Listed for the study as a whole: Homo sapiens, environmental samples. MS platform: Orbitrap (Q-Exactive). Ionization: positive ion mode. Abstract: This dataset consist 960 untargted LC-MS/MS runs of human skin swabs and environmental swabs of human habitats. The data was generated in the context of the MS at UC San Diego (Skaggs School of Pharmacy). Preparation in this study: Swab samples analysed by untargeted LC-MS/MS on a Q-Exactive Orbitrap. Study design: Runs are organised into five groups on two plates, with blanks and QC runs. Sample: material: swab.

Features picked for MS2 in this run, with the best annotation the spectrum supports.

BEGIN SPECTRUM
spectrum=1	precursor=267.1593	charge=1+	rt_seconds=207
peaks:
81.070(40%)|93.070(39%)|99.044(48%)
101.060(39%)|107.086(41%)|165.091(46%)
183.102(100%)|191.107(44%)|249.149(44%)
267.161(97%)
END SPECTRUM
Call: Not annotated.

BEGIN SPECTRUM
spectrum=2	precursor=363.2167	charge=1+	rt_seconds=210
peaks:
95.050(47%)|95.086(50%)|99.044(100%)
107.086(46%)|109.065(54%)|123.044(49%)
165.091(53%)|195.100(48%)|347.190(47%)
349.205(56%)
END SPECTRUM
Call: Composition C21H31O5+; not identified further. (p = 0.94).
Annotated peaks: 95.050 C6H7O+; 95.086 C7H11+; 99.044 C5H7O2+; 107.086 C8H11+; 109.065 C7H9O+; 123.044 C7H7O2+; 165.091 C10H13O2+

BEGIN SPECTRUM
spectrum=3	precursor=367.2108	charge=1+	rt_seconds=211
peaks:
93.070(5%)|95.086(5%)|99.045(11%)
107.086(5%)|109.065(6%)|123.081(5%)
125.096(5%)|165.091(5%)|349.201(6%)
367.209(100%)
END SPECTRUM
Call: No annotation.

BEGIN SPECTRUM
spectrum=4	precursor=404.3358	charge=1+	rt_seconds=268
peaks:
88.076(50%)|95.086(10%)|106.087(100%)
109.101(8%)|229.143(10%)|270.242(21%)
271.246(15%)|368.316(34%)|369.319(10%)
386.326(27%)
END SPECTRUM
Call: Likely formula C22H45NO5 ([M+H]+, ion C22H46NO5+). (p = 0.94).
Structure candidates for C22H45NO5 [M+H]+, most likely first: CCCCCCCCC(O)C(O)CCCCCCCC(=O)N(CCO)CCO (in silico) 0.15; none of these 0.85
Annotated peaks: 88.076 C4H10NO+; 95.086 C7H11+; 106.087 C4H12NO2+; 109.101 C8H13+; 270.242 C16H32NO2+; 368.316 C22H42NO3+ (loss of 2 H2O); 386.326 C22H44NO4+ (loss of H2O)

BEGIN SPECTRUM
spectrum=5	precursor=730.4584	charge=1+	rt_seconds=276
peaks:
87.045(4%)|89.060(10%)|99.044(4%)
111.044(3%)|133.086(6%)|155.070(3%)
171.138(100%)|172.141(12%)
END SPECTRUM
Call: Likely formula C34H64O15 ([M+NH4]+, ion C34H68NO15+). (p = 0.91).
Structure candidates for C34H64O15 [M+NH4]+, most likely first: CCCCCCCC(=O)OCCOCCOCCOCCOCCOCCOCCOCCOCCOCCOC(=O)CCCCC(=O)O 0.46; CCCCC(CC)C(=O)OCCOCCOCCOCCOCCOCCOCCOCCOCCOCCOC(=O)CCCCC(=O)O 0.08; none of these 0.46
Annotated peaks: 87.045 C4H7O2+; 89.060 C4H9O2+; 99.044 C5H7O2+; 133.086 C6H13O3+; 171.138 C10H19O2+

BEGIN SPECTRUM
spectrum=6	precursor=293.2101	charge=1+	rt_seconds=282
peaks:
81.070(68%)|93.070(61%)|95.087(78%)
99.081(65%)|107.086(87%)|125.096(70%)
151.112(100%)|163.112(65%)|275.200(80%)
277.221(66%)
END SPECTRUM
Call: Not annotated.

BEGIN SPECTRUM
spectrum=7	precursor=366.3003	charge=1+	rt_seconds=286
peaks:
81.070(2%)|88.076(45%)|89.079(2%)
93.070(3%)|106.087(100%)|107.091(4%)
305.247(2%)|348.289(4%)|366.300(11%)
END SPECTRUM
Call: Composition C22H40NO3+; not identified further. (p = 1.00).
Annotated peaks: 88.076 C4H10NO+; 106.087 C4H12NO2+; 366.300 precursor

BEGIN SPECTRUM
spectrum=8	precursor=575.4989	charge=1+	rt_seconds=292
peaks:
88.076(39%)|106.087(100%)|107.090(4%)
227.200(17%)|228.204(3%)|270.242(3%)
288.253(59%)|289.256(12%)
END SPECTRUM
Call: Composition C32H67N2O6+; not identified further. (p = 0.99).
Annotated peaks: 88.076 C4H10NO+; 106.087 C4H12NO2+; 227.200 C14H27O2+; 288.253 C16H34NO3+

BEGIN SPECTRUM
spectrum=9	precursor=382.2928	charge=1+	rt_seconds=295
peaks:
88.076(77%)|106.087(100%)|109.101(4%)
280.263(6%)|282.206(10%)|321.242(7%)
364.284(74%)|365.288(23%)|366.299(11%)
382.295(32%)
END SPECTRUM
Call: Composition C22H40NO4+; not identified further. (p = 1.00).
Annotated peaks: 88.076 C4H10NO+; 106.087 C4H12NO2+; 109.101 C8H13+; 280.263 C18H34NO+; 282.206 C16H28NO3+; 321.242 C20H33O3+ (loss of C2H7NO); 364.284 C22H38NO3+ (loss of H2O); 382.295 precursor

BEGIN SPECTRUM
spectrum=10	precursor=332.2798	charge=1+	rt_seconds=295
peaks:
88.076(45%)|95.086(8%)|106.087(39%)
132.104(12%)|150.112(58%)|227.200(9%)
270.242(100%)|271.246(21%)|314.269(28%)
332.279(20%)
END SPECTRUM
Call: Likely formula C18H37NO4 ([M+H]+, ion C18H38NO4+). (p = 0.95).
Structure candidates for C18H37NO4 [M+H]+, most likely first: CCCCCCCCCCCC(=O)N(CCO)CCOCCO (in silico) 0.21; none of these 0.79
Annotated peaks: 88.076 C4H10NO+; 95.086 C7H11+; 106.087 C4H12NO2+; 150.112 C6H16NO3+; 227.200 C14H27O2+; 270.242 C16H32NO2+ (loss of C2H6O2); 314.269 C18H36NO3+ (loss of H2O); 332.279 precursor

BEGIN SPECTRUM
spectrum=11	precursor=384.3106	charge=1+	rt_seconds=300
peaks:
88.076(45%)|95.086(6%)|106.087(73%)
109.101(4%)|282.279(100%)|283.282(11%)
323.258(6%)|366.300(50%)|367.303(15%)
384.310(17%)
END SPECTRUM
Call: Composition C22H42NO4+; not identified further. (p = 0.99).
Annotated peaks: 88.076 C4H10NO+; 95.086 C7H11+; 106.087 C4H12NO2+; 282.279 C18H36NO+; 323.258 C20H35O3+ (loss of C2H7NO); 366.300 C22H40NO3+ (loss of H2O); 384.310 precursor

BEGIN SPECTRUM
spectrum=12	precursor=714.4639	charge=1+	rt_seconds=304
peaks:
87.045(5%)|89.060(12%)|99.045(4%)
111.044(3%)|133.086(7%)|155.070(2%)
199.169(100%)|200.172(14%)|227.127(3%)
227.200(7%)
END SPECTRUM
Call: Likely formula C34H64O14 ([M+NH4]+, ion C34H68NO14+). (p = 0.93).
Annotated peaks: 87.045 C4H7O2+; 89.060 C4H9O2+; 133.086 C6H13O3+; 199.169 C12H23O2+; 227.200 C14H27O2+

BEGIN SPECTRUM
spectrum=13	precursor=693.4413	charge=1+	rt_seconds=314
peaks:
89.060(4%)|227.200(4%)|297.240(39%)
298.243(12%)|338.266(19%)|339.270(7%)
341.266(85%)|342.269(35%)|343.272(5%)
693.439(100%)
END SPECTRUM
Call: Likely formula C33H66O13 ([M+Na]+, ion C33H66NaO13+). Another ion of the same compound would help confirm this. (p = 0.92).
Annotated peaks: 89.060 C4H9O2+; 227.200 C14H27O2+; 297.240 C16H34NaO3+; 341.266 C18H38NaO4+; 693.439 precursor

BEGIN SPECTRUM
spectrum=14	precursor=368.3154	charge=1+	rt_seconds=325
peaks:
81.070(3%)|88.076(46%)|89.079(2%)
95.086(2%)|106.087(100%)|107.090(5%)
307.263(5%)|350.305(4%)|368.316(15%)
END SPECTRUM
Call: Composition C22H42NO3+; not identified further. Class: Fatty Acyls. (p = 1.00).
Annotated peaks: 88.076 C4H10NO+; 106.087 C4H12NO2+; 307.263 C20H35O2+ (loss of C2H7NO); 368.316 precursor

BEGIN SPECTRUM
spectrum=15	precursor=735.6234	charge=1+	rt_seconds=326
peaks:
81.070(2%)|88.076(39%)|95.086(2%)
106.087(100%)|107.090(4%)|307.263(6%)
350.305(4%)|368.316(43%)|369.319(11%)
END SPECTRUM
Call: Composition C44H83N2O6+; not identified further. (p = 0.99).
Annotated peaks: 88.076 C4H10NO+; 106.087 C4H12NO2+; 307.263 C20H35O2+; 350.305 C22H40NO2+; 368.316 C22H42NO3+

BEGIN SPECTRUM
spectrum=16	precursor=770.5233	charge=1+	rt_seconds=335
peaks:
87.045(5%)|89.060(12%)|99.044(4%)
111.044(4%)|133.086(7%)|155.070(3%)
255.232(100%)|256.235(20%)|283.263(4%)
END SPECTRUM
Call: Composition C36H77NNaO14+; not identified further. Another ion of the same compound would help confirm this. (p = 0.91).
Annotated peaks: 87.045 C4H7O2+; 89.060 C4H9O2+; 99.044 C5H7O2+; 133.086 C6H13O3+; 255.232 C16H31O2+

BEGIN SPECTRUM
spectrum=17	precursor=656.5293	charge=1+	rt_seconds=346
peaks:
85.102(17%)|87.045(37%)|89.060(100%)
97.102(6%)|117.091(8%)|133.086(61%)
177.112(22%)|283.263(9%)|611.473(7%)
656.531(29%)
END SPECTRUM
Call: Level 3: related to the [M+NH4]+ ion of Polidocanol, CCCCCCCCCCCCOCCOCCOCCOCCOCCOCCOCCOCCOCCO, with +C4H8 (+56.0626 Da). Likely C34H70O10, observed as [M+NH4]+. The link is tentative.
Annotated peaks: 85.102 C6H13+; 87.045 C4H7O2+; 97.102 C7H13+; 117.091 C6H13O2+; 656.531 precursor

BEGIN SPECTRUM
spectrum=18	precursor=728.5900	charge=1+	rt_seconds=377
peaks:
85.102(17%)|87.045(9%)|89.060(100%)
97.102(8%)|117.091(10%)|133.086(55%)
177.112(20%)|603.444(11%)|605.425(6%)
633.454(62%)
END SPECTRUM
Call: Likely formula C38H78O11 ([M+NH4]+, ion C38H82NO11+). Class: Organooxygen compounds. (p = 0.95).
Structure candidates for C38H78O11 [M+NH4]+, most likely first: CCCCCCCCCCCCCCCCCCOCCOCCOCCOCCOCCOCCOCCOCCOCCOCCO 0.52; none of these 0.48
Annotated peaks: 85.102 C6H13+; 87.045 C4H7O2+; 97.102 C7H13+; 117.091 C6H13O2+

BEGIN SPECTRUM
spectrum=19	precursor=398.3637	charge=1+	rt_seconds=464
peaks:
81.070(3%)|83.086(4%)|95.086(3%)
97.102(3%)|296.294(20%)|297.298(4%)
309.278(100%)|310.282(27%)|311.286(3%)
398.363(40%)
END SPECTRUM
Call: Composition C24H48NO3+; not identified further. (p = 1.00).
Structure candidates for C24H48NO3 [M]+, most likely first: CCCCCCCCC=CCCCCCCCC(=O)OCC[N+](C)(C)CCO 0.46; none of these 0.54
Annotated peaks: 83.086 C6H11+; 296.294 C19H38NO+; 309.278 C20H37O2+ (loss of C4H11NO); 398.363 precursor
